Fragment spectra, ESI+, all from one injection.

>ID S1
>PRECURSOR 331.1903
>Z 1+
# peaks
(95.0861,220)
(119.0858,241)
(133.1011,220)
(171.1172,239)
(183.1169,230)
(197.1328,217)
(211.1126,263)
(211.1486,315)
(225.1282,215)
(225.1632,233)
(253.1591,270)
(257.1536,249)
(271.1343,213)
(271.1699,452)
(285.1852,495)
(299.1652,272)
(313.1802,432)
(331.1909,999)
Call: Composition C20H27O4+; not identified further. (p = 1.00). Eluted at 10.0 min.
Fragment ions: 95.0861 = C7H11+ | 119.0858 = C9H11+ | 133.1011 = C10H13+ | 171.1172 = C13H15+ | 183.1169 = C14H15+ | 197.1328 = C15H17+ | 211.1126 = C15H15O+ | 211.1486 = C16H19+ | 225.1282 = C16H17O+ | 253.1591 = C18H21O+ (loss of C2H6O3) | 257.1536 = C17H21O2+ (loss of C3H6O2) | 271.1343 = C17H19O3+ (loss of C3H8O) | 271.1699 = C18H23O2+ (loss of C2H4O2) | 285.1852 = C19H25O2+ (loss of CH2O2) | 299.1652 = C19H23O3+ (loss of CH4O) | 313.1802 = C20H25O3+ (loss of H2O) | 331.1909 = precursor

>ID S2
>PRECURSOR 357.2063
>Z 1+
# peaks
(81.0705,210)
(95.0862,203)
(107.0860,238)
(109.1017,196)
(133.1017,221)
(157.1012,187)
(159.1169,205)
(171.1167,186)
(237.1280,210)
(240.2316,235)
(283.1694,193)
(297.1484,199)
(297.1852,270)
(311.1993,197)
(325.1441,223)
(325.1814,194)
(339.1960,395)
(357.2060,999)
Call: Composition C22H29O4+; not identified further. (p = 1.00). Eluted at 10.1 min.
Fragment ions: 81.0705 = C6H9+ | 95.0862 = C7H11+ | 107.0860 = C8H11+ | 109.1017 = C8H13+ | 133.1017 = C10H13+ | 159.1169 = C12H15+ | 171.1167 = C13H15+ | 237.1280 = C17H17O+ | 283.1694 = C19H23O2+ (loss of C3H6O2) | 297.1852 = C20H25O2+ (loss of C2H4O2) | 325.1814 = C21H25O3+ (loss of CH4O) | 339.1960 = C22H27O3+ (loss of H2O) | 357.2060 = precursor

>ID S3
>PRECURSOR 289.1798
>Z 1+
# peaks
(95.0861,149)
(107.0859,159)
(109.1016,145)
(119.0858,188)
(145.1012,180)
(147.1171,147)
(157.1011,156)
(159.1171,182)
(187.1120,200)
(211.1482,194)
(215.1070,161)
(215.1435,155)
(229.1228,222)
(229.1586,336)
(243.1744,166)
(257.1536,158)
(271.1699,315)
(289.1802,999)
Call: Composition C18H25O3+; not identified further. (p = 0.99). Eluted at 10.1 min.
Fragment ions: 95.0861 = C7H11+ | 107.0859 = C8H11+ | 109.1016 = C8H13+ | 119.0858 = C9H11+ | 147.1171 = C11H15+ | 159.1171 = C12H15+ | 187.1120 = C13H15O+ | 211.1482 = C16H19+ (loss of C2H6O3) | 215.1070 = C14H15O2+ (loss of C4H10O) | 215.1435 = C15H19O+ (loss of C3H6O2) | 229.1228 = C15H17O2+ (loss of C3H8O) | 229.1586 = C16H21O+ (loss of C2H4O2) | 243.1744 = C17H23O+ (loss of CH2O2) | 257.1536 = C17H21O2+ (loss of CH4O) | 271.1699 = C18H23O2+ (loss of H2O) | 289.1802 = precursor

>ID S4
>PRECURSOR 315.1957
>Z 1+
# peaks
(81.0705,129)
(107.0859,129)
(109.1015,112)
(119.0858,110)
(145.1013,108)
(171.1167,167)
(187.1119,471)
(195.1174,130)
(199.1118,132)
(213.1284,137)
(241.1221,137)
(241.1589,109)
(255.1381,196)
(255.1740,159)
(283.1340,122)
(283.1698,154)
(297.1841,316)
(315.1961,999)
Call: Composition C20H27O3+; not identified further. (p = 0.99). Eluted at 10.1 min.
Fragment ions: 81.0705 = C6H9+ | 107.0859 = C8H11+ | 109.1015 = C8H13+ | 119.0858 = C9H11+ | 171.1167 = C13H15+ | 187.1119 = C13H15O+ | 195.1174 = C15H15+ | 199.1118 = C14H15O+ | 213.1284 = C15H17O+ | 241.1589 = C17H21O+ (loss of C3H6O2) | 255.1381 = C17H19O2+ (loss of C3H8O) | 283.1698 = C19H23O2+ (loss of CH4O) | 315.1961 = precursor

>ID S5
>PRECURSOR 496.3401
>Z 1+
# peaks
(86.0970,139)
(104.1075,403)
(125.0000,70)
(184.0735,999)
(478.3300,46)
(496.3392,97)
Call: Level 3: LPC 16:0 | C24H50NO7P | [M+H]+. Eluted at 10.2 min.
Fragment ions: 86.0970 = C5H12N+ | 104.1075 = C5H14NO+ | 125.0000 = C2H6O4P+ | 184.0735 = C5H15NO4P+ | 478.3300 = C24H49NO6P+ (loss of H2O) | 496.3392 = precursor

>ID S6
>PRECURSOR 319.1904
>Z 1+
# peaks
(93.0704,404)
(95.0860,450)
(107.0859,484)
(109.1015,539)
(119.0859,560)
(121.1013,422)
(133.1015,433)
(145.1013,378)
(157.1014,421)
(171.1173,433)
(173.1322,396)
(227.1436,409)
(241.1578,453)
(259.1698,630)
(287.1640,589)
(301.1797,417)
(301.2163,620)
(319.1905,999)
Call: Composition C19H27O4+; not identified further. (p = 1.00). Eluted at 10.2 min.
Fragment ions: 93.0704 = C7H9+ | 95.0860 = C7H11+ | 107.0859 = C8H11+ | 109.1015 = C8H13+ | 119.0859 = C9H11+ | 121.1013 = C9H13+ | 133.1015 = C10H13+ | 171.1173 = C13H15+ | 173.1322 = C13H17+ | 227.1436 = C16H19O+ (loss of C3H8O3) | 259.1698 = C17H23O2+ (loss of C2H4O2) | 319.1905 = precursor

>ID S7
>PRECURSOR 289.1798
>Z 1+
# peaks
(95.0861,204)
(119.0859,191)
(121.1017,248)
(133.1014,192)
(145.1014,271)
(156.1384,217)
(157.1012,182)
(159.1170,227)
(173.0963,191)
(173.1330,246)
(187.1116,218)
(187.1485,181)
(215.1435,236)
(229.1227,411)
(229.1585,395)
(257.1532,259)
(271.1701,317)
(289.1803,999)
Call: Composition C18H25O3+; not identified further. (p = 0.99). Eluted at 10.2 min.
Fragment ions: 95.0861 = C7H11+ | 119.0859 = C9H11+ | 121.1017 = C9H13+ | 133.1014 = C10H13+ | 159.1170 = C12H15+ | 173.1330 = C13H17+ | 187.1116 = C13H15O+ | 187.1485 = C14H19+ | 215.1435 = C15H19O+ (loss of C3H6O2) | 229.1227 = C15H17O2+ (loss of C3H8O) | 271.1701 = C18H23O2+ (loss of H2O) | 289.1803 = precursor

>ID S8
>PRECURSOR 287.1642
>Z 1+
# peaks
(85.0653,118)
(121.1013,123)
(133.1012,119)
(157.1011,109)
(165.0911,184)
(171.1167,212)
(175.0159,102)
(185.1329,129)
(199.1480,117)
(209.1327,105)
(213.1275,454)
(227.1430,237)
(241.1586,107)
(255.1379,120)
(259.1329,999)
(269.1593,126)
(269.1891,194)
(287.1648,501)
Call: Composition C18H23O3+; not identified further. (p = 0.99). Eluted at 10.2 min.
Fragment ions: 85.0653 = C5H9O+ | 121.1013 = C9H13+ | 133.1012 = C10H13+ | 165.0911 = C10H13O2+ | 171.1167 = C13H15+ | 185.1329 = C14H17+ | 199.1480 = C15H19+ (loss of C3H4O3) | 209.1327 = C16H17+ (loss of C2H6O3) | 213.1275 = C15H17O+ (loss of C3H6O2) | 227.1430 = C16H19O+ (loss of C2H4O2) | 241.1586 = C17H21O+ (loss of CH2O2) | 255.1379 = C17H19O2+ (loss of CH4O) | 259.1329 = C16H19O3+ (loss of C2H4) | 287.1648 = precursor

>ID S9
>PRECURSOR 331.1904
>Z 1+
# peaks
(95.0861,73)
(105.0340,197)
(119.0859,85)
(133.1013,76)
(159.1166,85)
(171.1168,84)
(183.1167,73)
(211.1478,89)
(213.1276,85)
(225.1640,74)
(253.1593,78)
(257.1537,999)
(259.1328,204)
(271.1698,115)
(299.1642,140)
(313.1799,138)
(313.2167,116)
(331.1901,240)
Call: Composition C20H27O4+; not identified further. (p = 1.00). Eluted at 10.2 min.
Fragment ions: 95.0861 = C7H11+ | 105.0340 = C7H5O+ | 119.0859 = C9H11+ | 133.1013 = C10H13+ | 159.1166 = C12H15+ | 171.1168 = C13H15+ | 183.1167 = C14H15+ | 213.1276 = C15H17O+ | 225.1640 = C17H21+ | 253.1593 = C18H21O+ (loss of C2H6O3) | 257.1537 = C17H21O2+ (loss of C3H6O2) | 271.1698 = C18H23O2+ (loss of C2H4O2) | 299.1642 = C19H23O3+ (loss of CH4O) | 313.1799 = C20H25O3+ (loss of H2O) | 331.1901 = precursor

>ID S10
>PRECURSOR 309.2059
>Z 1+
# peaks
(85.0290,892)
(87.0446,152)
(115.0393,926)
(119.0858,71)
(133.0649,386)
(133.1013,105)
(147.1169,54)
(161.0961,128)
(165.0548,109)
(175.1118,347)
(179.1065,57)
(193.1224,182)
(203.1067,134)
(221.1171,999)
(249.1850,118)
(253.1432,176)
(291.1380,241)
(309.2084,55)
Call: Composition C18H29O4+; not identified further. (p = 1.00). Eluted at 10.3 min.
Fragment ions: 85.0290 = C4H5O2+ | 87.0446 = C4H7O2+ | 115.0393 = C5H7O3+ | 119.0858 = C9H11+ | 133.0649 = C9H9O+ | 133.1013 = C10H13+ | 147.1169 = C11H15+ | 161.0961 = C11H13O+ | 165.0548 = C9H9O3+ | 175.1118 = C12H15O+ | 179.1065 = C11H15O2+ | 193.1224 = C12H17O2+ | 221.1171 = C13H17O3+ (loss of C5H12O) | 249.1850 = C16H25O2+ (loss of C2H4O2) | 309.2084 = precursor

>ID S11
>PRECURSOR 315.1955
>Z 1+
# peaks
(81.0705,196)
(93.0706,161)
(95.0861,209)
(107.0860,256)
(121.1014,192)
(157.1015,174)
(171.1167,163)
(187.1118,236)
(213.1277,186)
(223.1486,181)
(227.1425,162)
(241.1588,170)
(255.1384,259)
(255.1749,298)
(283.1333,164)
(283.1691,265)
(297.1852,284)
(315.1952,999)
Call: Composition C20H27O3+; not identified further. (p = 1.00). Eluted at 10.3 min.
Fragment ions: 81.0705 = C6H9+ | 93.0706 = C7H9+ | 95.0861 = C7H11+ | 107.0860 = C8H11+ | 121.1014 = C9H13+ | 171.1167 = C13H15+ | 187.1118 = C13H15O+ | 213.1277 = C15H17O+ | 223.1486 = C17H19+ (loss of C3H8O3) | 241.1588 = C17H21O+ (loss of C3H6O2) | 255.1384 = C17H19O2+ (loss of C3H8O) | 255.1749 = C18H23O+ (loss of C2H4O2) | 297.1852 = C20H25O2+ (loss of H2O) | 315.1952 = precursor

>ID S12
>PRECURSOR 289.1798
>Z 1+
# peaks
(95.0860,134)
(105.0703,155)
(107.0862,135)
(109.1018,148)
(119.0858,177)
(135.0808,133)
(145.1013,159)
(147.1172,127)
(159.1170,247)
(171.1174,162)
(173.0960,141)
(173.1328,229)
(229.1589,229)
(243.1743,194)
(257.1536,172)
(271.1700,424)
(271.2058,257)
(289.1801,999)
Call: Composition C18H25O3+; not identified further. (p = 1.00). Eluted at 10.3 min.
Fragment ions: 95.0860 = C7H11+ | 105.0703 = C8H9+ | 107.0862 = C8H11+ | 109.1018 = C8H13+ | 119.0858 = C9H11+ | 135.0808 = C9H11O+ | 147.1172 = C11H15+ | 159.1170 = C12H15+ | 171.1174 = C13H15+ | 173.1328 = C13H17+ | 229.1589 = C16H21O+ (loss of C2H4O2) | 243.1743 = C17H23O+ (loss of CH2O2) | 257.1536 = C17H21O2+ (loss of CH4O) | 271.1700 = C18H23O2+ (loss of H2O) | 289.1801 = precursor

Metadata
Source given for the study: environmental samples
Acquired on: Q Exactive
Preparation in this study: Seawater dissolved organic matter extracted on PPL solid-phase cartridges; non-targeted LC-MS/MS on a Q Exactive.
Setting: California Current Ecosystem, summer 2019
Extract: PPL solid-phase extraction
Material: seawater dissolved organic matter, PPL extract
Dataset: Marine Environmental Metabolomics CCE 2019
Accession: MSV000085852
